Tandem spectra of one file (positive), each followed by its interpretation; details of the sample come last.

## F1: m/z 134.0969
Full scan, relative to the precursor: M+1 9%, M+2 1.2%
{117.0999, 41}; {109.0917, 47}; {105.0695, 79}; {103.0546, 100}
Ion formula C9H12N+; adduct and structure open. (p = 0.93). Observed at 3.5 min. CE 15.
Annotated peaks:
105.0695 C8H9+ (loss of CH3N)
103.0546 C8H7+ (loss of CH5N)

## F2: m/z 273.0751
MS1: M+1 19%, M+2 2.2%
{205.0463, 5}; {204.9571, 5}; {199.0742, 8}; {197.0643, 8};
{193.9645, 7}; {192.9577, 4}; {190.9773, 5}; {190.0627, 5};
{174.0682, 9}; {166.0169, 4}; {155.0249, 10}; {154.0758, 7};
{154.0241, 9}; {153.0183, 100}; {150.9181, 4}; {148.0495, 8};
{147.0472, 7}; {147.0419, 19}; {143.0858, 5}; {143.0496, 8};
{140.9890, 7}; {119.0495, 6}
Ion formula C15H13O5+; adduct and structure open. Likely class: Flavonoids. (p = 1.00). Observed at 3.9 min. CE 15.
Annotated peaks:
199.0742 C13H11O2+ (loss of C2H2O3)
153.0183 C7H5O4+ (loss of C8H8O)
143.0858 C11H11+ (loss of C4H2O5)
143.0496 C10H7O+ (loss of C5H6O4)
119.0495 C8H7O+ (loss of C7H6O4)

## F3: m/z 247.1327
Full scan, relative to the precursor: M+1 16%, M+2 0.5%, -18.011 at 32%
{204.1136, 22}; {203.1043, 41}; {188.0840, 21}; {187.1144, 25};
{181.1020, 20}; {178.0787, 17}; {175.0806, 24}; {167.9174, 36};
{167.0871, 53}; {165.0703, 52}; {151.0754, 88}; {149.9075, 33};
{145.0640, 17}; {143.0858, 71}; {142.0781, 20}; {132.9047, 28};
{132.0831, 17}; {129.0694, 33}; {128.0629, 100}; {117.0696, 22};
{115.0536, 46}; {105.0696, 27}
Ion formula C15H19O3+; adduct and structure open. (p = 1.00). Observed at 5.6 min. CE 15.
Annotated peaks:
181.1020 C14H13+ (loss of CH6O3)
167.0871 C13H11+ (loss of C2H8O3)
165.0703 C13H9+ (loss of C2H10O3)
151.0754 C9H11O2+ (loss of C6H8O)
145.0640 C10H9O+ (loss of C5H10O2)
143.0858 C11H11+ (loss of C4H8O3)
129.0694 C10H9+ (loss of C5H10O3)
117.0696 C9H9+ (loss of C6H10O3)
115.0536 C9H7+ (loss of C6H12O3)
105.0696 C8H9+ (loss of C7H10O3)

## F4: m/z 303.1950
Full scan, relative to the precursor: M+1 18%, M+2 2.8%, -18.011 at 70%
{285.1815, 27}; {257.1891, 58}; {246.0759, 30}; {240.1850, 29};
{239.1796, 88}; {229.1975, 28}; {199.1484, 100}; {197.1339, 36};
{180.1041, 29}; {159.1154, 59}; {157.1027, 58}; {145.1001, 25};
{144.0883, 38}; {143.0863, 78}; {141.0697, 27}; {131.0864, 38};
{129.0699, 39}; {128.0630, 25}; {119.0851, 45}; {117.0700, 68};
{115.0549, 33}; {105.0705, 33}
C19H27O3+ fits the precursor and fragments; [M+H]+ of C19H26O3. Structure not assigned. Observed at 6.0 min. CE 15.
Annotated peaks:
257.1891 C18H25O+ (loss of CH2O2)
239.1796 C18H23+ (loss of CH2O2 + H2O)
199.1484 C15H19+ (loss of C4H8O3)
197.1339 C15H17+ (loss of C4H10O3)
157.1027 C12H13+ (loss of C7H14O3)
145.1001 C11H13+ (loss of C8H14O3)
143.0863 C11H11+ (loss of C8H16O3)
141.0697 C11H9+ (loss of C8H18O3)
131.0864 C10H11+ (loss of C9H16O3)
129.0699 C10H9+ (loss of C9H18O3)
119.0851 C9H11+ (loss of C10H16O3)
117.0700 C9H9+ (loss of C10H18O3)
115.0549 C9H7+ (loss of C10H20O3)
105.0705 C8H9+ (loss of C11H18O3)

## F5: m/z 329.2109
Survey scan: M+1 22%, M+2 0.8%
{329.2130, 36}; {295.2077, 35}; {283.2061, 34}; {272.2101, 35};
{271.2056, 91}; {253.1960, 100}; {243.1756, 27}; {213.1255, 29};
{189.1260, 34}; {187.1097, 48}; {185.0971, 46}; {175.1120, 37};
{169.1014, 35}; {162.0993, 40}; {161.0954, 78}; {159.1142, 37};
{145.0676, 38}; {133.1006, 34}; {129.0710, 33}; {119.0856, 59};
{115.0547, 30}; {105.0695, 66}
C21H29O3+; most likely C21H30O4 as [M+H-H2O]+. No structure assigned. This ion alone may not settle the call. (p = 0.74). Observed at 6.2 min. CE 15.
Annotated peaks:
329.2130 C21H29O3+ precursor
283.2061 C20H27O+ (loss of CH2O2)
271.2056 C19H27O+ (loss of C2H2O2)
253.1960 C19H25+ (loss of C2H4O3)
243.1756 C17H23O+ (loss of C4H6O2)
189.1260 C13H17O+ (loss of C8H12O2)
185.0971 C13H13O+ (loss of C8H16O2)
175.1120 C12H15O+ (loss of C9H14O2)
169.1014 C13H13+ (loss of C8H16O3)
161.0954 C11H13O+ (loss of C10H16O2)
133.1006 C10H13+ (loss of C11H16O3)
129.0710 C10H9+
119.0856 C9H11+
115.0547 C9H7+
105.0695 C8H9+

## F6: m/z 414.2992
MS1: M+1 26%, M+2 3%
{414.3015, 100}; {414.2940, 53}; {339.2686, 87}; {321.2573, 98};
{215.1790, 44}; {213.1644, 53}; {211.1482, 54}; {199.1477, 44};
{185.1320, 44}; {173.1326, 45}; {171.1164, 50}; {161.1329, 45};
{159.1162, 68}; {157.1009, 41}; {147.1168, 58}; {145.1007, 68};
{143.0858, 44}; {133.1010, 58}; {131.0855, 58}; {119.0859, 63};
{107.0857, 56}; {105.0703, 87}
glycodeoxycholic acid, CC(CCC(=O)NCC(=O)O)C1CCC2C3CCC4CC(O)CCC4(C)C3CC(O)C12C or a close isomer (C26H43NO5, [M+H-2H2O]+). (p = 0.93). Observed at 7.0 min. CE 15.
Ranked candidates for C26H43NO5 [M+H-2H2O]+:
glycodeoxycholic acid, CC(CCC(=O)NCC(=O)O)C1CCC2C3CCC4CC(O)CCC4(C)C3CC(O)C12C, p=0.45
Glycoursodeoxycholic acid, CC(CCC(=O)NCC(=O)O)C1CCC2C3C(O)CC4CC(O)CCC4(C)C3CCC12C, p=0.11
not listed, p=0.44
Annotated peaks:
414.3015 C26H40NO3+ precursor
339.2686 C24H35O+ (loss of C2H5NO2)
321.2573 C24H33+ (loss of C2H7NO3)
215.1790 C16H23+ (loss of C10H17NO3)
213.1644 C16H21+
211.1482 C16H19+
199.1477 C15H19+
185.1320 C14H17+
173.1326 C13H17+
171.1164 C13H15+
161.1329 C12H17+
159.1162 C12H15+
157.1009 C12H13+
147.1168 C11H15+
145.1007 C11H13+
143.0858 C11H11+
133.1010 C10H13+
131.0855 C10H11+
119.0859 C9H11+
107.0857 C8H11+
105.0703 C8H9+

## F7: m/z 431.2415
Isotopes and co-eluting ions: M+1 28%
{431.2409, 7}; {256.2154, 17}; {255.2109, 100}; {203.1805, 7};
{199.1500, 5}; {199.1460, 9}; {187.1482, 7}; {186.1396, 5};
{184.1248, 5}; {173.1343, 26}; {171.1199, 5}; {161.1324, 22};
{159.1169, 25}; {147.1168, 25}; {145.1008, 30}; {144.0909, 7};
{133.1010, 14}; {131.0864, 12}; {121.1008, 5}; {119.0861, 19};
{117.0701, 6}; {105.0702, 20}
Ion formula C25H35O6+; adduct and structure open. Likely class: Steroids and steroid derivatives. (p = 0.98). Observed at 7.1 min. CE 15.
Ranked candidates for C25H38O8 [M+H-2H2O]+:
Androsterone glucuronide, CC12CCC3C(CCC4CC(OC5OC(C(=O)O)C(O)C(O)C5O)CCC43C)C1CCC2=O, p=0.30
not listed, p=0.70
Annotated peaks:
431.2409 C25H35O6+ precursor
255.2109 C19H27+ (loss of C6H8O6)
203.1805 C15H23+
199.1500 C15H19+
187.1482 C14H19+
161.1324 C12H17+
159.1169 C12H15+
147.1168 C11H15+
145.1008 C11H13+
133.1010 C10H13+
131.0864 C10H11+
121.1008 C9H13+
119.0861 C9H11+
117.0701 C9H9+
105.0702 C8H9+

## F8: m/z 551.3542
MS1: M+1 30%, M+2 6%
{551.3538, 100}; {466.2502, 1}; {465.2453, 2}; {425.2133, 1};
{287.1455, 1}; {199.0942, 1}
C29H52NaO8+; most likely C29H52O8 as [M+Na]+. No structure assigned. Likely class: Benzene and substituted derivatives. (p = 0.97). Observed at 9.2 min. CE 15.
Ranked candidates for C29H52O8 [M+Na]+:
CCCCCCC(C)(C)c1ccc(OCCOCCOCCOCCOCCOCCOCCO)cc1, p=0.48
CCC(C)(C)CC(C)(C)c1ccc(OCCOCCOCCOCCOCCOCCOCCO)cc1 (in silico), p=0.03
not listed, p=0.49
Annotated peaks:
551.3538 C29H52NaO8+ precursor
465.2453 C23H38NaO8+ (loss of C6H14)
425.2133 C20H34NaO8+ (loss of C9H18)
199.0942 C8H16NaO4+

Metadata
Acquired on: Waters SYNAPT G2-S
